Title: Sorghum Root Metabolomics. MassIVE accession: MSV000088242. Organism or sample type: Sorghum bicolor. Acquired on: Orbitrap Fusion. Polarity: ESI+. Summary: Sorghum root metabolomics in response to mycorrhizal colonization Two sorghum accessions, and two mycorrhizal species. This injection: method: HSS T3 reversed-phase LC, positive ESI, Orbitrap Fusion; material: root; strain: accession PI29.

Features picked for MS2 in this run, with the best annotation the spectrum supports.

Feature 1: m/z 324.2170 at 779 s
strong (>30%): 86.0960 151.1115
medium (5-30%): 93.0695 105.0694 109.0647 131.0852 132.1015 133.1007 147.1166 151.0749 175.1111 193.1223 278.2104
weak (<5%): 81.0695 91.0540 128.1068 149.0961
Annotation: C18H29NO4, seen as [M+H]+. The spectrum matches JA-L-Ile, CCC=CCC1C(=O)CCC1CC(=O)NC(C(=O)O)C(C)CC (MSI level 2). No standard was run, so an isomer is possible. Class: Organic acids and derivatives / Carboxylic acids and derivatives.
Annotated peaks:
  278.2104 C17H28NO2+
  193.1223 C12H17O2+
  175.1111 C12H15O+
  151.1115 C10H15O+
  149.0961 C10H13O+
  147.1166 C11H15+
  133.1007 C10H13+
  132.1015 C6H14NO2+
  131.0852 C10H11+
  128.1068 C7H14NO+
  109.0647 C7H9O+
  105.0694 C8H9+
  93.0695 C7H9+
  91.0540 C7H7+
  86.0960 C5H12N+
  81.0695 C6H9+

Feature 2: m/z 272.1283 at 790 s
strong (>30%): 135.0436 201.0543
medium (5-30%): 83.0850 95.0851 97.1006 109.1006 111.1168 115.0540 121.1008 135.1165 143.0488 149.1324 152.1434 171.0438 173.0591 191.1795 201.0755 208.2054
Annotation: Ion formula C16H18NO3+; adduct and structure open. Likely class: Benzodioxoles.
Annotated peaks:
  201.0543 C12H9O3+
  173.0591 C11H9O2+
  171.0438 C11H7O2+
  143.0488 C10H7O+
  135.1165 C10H15+
  135.0436 C8H7O2+
  121.1008 C9H13+
  115.0540 C9H7+
  109.1006 C8H13+
  97.1006 C7H13+
  95.0851 C7H11+
  83.0850 C6H11+

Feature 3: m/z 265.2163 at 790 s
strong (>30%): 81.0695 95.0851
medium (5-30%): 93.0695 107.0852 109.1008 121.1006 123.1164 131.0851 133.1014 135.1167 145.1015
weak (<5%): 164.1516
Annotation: Ion formula C17H29O2+; adduct and structure open. Likely class: Fatty Acyls.
Annotated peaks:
  145.1015 C11H13+
  135.1167 C10H15+
  133.1014 C10H13+
  131.0851 C10H11+
  123.1164 C9H15+
  121.1006 C9H13+
  109.1008 C8H13+
  107.0852 C8H11+
  95.0851 C7H11+
  93.0695 C7H9+
  81.0695 C6H9+

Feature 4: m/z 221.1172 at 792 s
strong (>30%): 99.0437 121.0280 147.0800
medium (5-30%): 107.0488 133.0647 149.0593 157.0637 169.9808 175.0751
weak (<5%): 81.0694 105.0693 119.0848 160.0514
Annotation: Ion formula C13H17O3+; adduct and structure open.
Annotated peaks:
  175.0751 C11H11O2+
  157.0637 C11H9O+
  149.0593 C9H9O2+
  147.0800 C10H11O+
  133.0647 C9H9O+
  121.0280 C7H5O2+
  119.0848 C9H11+
  107.0488 C7H7O+
  105.0693 C8H9+
  99.0437 C5H7O2+
  81.0694 C6H9+

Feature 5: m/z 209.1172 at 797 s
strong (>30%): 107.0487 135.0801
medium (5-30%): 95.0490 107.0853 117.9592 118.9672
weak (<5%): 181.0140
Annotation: Ion formula C12H17O3+; adduct and structure open.
Annotated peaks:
  135.0801 C9H11O+
  107.0853 C8H11+
  107.0487 C7H7O+
  95.0490 C6H7O+

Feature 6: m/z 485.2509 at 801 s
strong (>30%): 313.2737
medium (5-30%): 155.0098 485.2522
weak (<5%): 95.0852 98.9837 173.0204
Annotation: Best ion formula, uncertain: C21H42O10P+.
Annotated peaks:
  485.2522 C21H42O10P+ precursor
  313.2737 C19H37O3+
  173.0204 C3H10O6P+
  155.0098 C3H8O5P+
  98.9837 H4O4P+
  95.0852 C7H11+

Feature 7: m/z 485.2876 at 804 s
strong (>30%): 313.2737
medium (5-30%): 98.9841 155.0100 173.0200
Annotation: Tentative: LPG 16:0 (C22H45O9P, [M+H]+). Belongs to lysophosphatidylglycerol.
Annotated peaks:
  313.2737 C19H37O3+
  173.0200 C3H10O6P+
  155.0100 C3H8O5P+

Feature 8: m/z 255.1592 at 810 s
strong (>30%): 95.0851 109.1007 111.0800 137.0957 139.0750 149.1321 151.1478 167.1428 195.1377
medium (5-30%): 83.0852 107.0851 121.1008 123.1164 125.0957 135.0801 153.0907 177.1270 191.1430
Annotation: Ion formula C14H23O4+; adduct and structure open.
Annotated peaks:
  195.1377 C12H19O2+
  191.1430 C13H19O+
  177.1270 C12H17O+
  167.1428 C11H19O+
  153.0907 C9H13O2+
  151.1478 C11H19+
  149.1321 C11H17+
  139.0750 C8H11O2+
  137.0957 C9H13O+
  135.0801 C9H11O+
  125.0957 C8H13O+
  123.1164 C9H15+
  121.1008 C9H13+
  111.0800 C7H11O+
  109.1007 C8H13+
  107.0851 C8H11+
  95.0851 C7H11+
  83.0852 C6H11+

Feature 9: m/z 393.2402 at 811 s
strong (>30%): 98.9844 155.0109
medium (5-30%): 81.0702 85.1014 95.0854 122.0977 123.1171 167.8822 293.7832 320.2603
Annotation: No confident match or formula.

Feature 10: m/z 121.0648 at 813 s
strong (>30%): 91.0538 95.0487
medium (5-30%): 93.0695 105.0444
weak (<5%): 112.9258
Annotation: Ion formula C8H9O+; adduct and structure open. Likely class: Benzene and substituted derivatives. May be an in-source fragment.
Annotated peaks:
  95.0487 C6H7O+
  93.0695 C7H9+
  91.0538 C7H7+

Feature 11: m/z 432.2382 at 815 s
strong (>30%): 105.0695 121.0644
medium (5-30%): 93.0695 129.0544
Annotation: Ion formula C24H34NO6+; adduct and structure open.
Annotated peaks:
  129.0544 C6H9O3+
  121.0644 C8H9O+
  105.0695 C8H9+
  93.0695 C7H9+

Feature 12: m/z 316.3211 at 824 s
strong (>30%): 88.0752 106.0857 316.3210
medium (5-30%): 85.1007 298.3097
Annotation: Ion formula C19H42NO2+; adduct and structure open.
Annotated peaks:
  316.3210 C19H42NO2+ precursor
  298.3097 C19H40NO+
  85.1007 C6H13+

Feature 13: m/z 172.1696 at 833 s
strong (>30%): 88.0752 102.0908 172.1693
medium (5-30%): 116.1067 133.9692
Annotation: Likely formula C10H21NO ([M+H]+, ion C10H22NO+).
Annotated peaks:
  172.1693 C10H22NO+ precursor
  116.1067 C6H14NO+
  102.0908 C5H12NO+
  88.0752 C4H10NO+
Possible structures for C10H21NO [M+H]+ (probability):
  Decanamide, CCCCCCCCCC(N)=O (0.30)
  N-hexylbutanamide, CCCCCCNC(=O)CCC (0.04)
  N-octylacetamide, CCCCCCCCNC(C)=O (0.04)
  not listed (0.62)

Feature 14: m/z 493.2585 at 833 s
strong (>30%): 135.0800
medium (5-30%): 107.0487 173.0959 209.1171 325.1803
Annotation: Ion formula C30H37O6+; adduct and structure open. Likely class: Benzene and substituted derivatives.
Annotated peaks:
  209.1171 C12H17O3+
  173.0959 C12H13O+
  135.0800 C9H11O+
  107.0487 C7H7O+

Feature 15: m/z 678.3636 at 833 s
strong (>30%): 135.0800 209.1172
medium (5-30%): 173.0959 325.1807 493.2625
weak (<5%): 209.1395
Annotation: Ion formula C39H52NO9+; adduct and structure open. Likely class: Benzene and substituted derivatives.
Annotated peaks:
  325.1807 C24H23N+•
  209.1172 C12H17O3+
  173.0959 C12H13O+
  135.0800 C9H11O+

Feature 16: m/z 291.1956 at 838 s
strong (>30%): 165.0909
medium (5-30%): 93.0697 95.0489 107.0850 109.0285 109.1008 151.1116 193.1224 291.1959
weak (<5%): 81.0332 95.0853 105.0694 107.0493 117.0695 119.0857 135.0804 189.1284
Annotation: Ion formula C18H27O3+; adduct and structure open.
Annotated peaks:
  291.1959 C18H27O3+ precursor
  193.1224 C12H17O2+
  165.0909 C10H13O2+
  151.1116 C10H15O+
  135.0804 C9H11O+
  119.0857 C9H11+
  117.0695 C9H9+
  109.1008 C8H13+
  109.0285 C6H5O2+
  107.0850 C8H11+
  107.0493 C7H7O+
  105.0694 C8H9+
  95.0853 C7H11+
  95.0489 C6H7O+
  93.0697 C7H9+
  81.0332 C5H5O+

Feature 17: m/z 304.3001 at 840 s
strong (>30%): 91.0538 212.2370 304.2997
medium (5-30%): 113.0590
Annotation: Benzododecinium, CCCCCCCCCCCC[N+](C)(C)Cc1ccccc1 or a close isomer (C21H38N, [M]+). Likely class: Benzene and substituted derivatives.
Annotated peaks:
  304.2997 C21H38N+ precursor
  212.2370 C14H30N+
  91.0538 C7H7+
Possible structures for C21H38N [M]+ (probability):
  Benzododecinium, CCCCCCCCCCCC[N+](C)(C)Cc1ccccc1 (0.97)
  not listed (0.03)

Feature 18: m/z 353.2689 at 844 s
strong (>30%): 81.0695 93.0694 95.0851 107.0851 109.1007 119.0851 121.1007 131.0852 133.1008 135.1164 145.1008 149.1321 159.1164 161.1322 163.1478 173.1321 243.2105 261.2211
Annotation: Lipid MG 18:3 (C21H36O4, [M+H]+); chains and positions are not fixed.
Annotated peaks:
  261.2211 C18H29O+
  243.2105 C18H27+
  173.1321 C13H17+
  163.1478 C12H19+
  161.1322 C12H17+
  159.1164 C12H15+
  149.1321 C11H17+
  145.1008 C11H13+
  135.1164 C10H15+
  133.1008 C10H13+
  131.0852 C10H11+
  121.1007 C9H13+
  119.0851 C9H11+
  109.1007 C8H13+
  107.0851 C8H11+
  95.0851 C7H11+
  93.0694 C7H9+
  81.0695 C6H9+

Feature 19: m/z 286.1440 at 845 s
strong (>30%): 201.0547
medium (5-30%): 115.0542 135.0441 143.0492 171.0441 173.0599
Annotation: [M+H]+ of Piperine (C17H19NO3); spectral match. O=C(C=CC=Cc1ccc2c(c1)OCO2)N1CCCCC1. Belongs to Alkaloids and derivatives.
Annotated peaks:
  201.0547 C12H9O3+ (*C(=O)C=CC=Cc1ccc2c(c1)OCO2)
  173.0599 C11H9O2+ (*C=CC=Cc1ccc2c(c1)OCO2)
  171.0441 C11H7O2+
  143.0492 C10H7O+
  135.0441 C8H7O2+
  115.0542 C9H7+

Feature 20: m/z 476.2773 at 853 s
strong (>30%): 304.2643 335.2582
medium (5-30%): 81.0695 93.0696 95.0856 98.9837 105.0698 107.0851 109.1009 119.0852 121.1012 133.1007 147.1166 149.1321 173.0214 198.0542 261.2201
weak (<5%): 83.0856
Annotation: Fragments are those of a lysophosphatidylethanolamine. Mass fits LPE 18:3, C23H42NO7P, as [M+H]+.
Annotated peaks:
  261.2201 C18H29O+
  198.0542 C12H8NO2+
  173.0214 C3H10O6P+
  149.1321 C11H17+
  147.1166 C11H15+
  133.1007 C10H13+
  121.1012 C9H13+
  119.0852 C9H11+
  109.1009 C8H13+
  107.0851 C8H11+
  105.0698 C8H9+
  98.9837 H4O4P+
  95.0856 C7H11+
  93.0696 C7H9+
  83.0856 C6H11+
  81.0695 C6H9+

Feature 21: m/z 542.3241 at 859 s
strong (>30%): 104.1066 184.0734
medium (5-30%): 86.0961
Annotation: lysophosphatidylcholine; LPC 20:5; C28H48NO7P; [M+H]+. Double-bond position and branching are not determined.
Annotated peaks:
  184.0734 C5H15NO4P+
  104.1066 C5H14NO+
  86.0961 C5H12N+

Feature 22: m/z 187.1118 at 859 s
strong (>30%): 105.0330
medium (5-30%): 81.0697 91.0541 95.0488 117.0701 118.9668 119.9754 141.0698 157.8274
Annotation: Ion formula C13H15O+; adduct and structure open.
Annotated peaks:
  141.0698 C11H9+
  117.0701 C9H9+
  105.0330 C7H5O+
  95.0488 C6H7O+
  91.0541 C7H7+
  81.0697 C6H9+

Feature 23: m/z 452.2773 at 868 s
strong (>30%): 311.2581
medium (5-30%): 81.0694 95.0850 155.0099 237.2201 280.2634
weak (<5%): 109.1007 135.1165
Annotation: LPE 16:1, C21H42NO7P, [M+H]+; lysophosphatidylethanolamine by its class-specific fragments.
Annotated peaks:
  311.2581 C19H35O3+
  280.2634 C18H34NO+
  237.2201 C16H29O+
  155.0099 C3H8O5P+
  135.1165 C10H15+
  109.1007 C8H13+
  95.0850 C7H11+
  81.0694 C6H9+

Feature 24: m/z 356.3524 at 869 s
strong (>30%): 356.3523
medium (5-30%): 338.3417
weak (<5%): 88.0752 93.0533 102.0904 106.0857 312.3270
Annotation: Ion formula C22H46NO2+; adduct and structure open.
Annotated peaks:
  356.3523 C22H46NO2+ precursor
  338.3417 C22H44NO+

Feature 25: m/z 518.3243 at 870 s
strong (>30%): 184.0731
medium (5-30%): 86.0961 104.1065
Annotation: Lipid: LPC 18:3 (C26H48NO7P, [M+H]+).
Annotated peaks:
  184.0731 C5H15NO4P+
  104.1065 C5H14NO+
  86.0961 C5H12N+

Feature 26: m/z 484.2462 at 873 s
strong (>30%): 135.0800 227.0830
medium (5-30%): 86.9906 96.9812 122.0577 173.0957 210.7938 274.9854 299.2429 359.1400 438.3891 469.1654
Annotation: Likely formula C25H35ClO6 ([M+NH4]+, ion C25H39ClNO6+). Likely class: Benzene and substituted derivatives.
Annotated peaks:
  227.0830 C12H16ClO2+
  173.0957 C12H13O+
  135.0800 C9H11O+
Possible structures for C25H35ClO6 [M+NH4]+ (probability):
  CC(C)(c1ccc(OCC(O)CCl)cc1)c1ccc(OCC(O)COCCCCO)cc1 (0.19)
  CCOCCOCC(O)COc1ccc(C(C)(C)c2ccc(OCC(O)CCl)cc2)cc1 (in silico) (0.04)
  not listed (0.77)

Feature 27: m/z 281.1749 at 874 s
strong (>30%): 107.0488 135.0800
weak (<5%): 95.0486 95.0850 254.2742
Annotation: Likely formula C16H24O4 ([M+H]+, ion C16H25O4+).
Annotated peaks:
  135.0800 C9H11O+
  107.0488 C7H7O+
  95.0850 C7H11+
  95.0486 C6H7O+

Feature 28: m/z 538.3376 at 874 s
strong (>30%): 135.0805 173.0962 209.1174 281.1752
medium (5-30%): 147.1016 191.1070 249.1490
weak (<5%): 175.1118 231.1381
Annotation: Likely formula C29H44O8 ([M+NH4]+, ion C29H48NO8+). Likely class: Benzene and substituted derivatives.
Annotated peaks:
  231.1381 C15H19O2+
  209.1174 C12H17O3+
  191.1070 C12H15O2+
  175.1118 C12H15O+
  173.0962 C12H13O+
  147.1016 C7H15O3+
  135.0805 C9H11O+
Possible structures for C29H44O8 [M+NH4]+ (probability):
  COCC(C)OCC(O)COc1ccc(C(C)(C)c2ccc(OCC(O)COC(C)COC)cc2)cc1 (in silico) (0.19)
  not listed (0.81)

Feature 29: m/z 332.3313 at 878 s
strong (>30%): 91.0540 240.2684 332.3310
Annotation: Ion formula C23H42N+; adduct and structure open. Likely class: Benzene and substituted derivatives.
Annotated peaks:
  332.3310 C23H42N+ precursor
  240.2684 C16H34N+
  91.0540 C7H7+
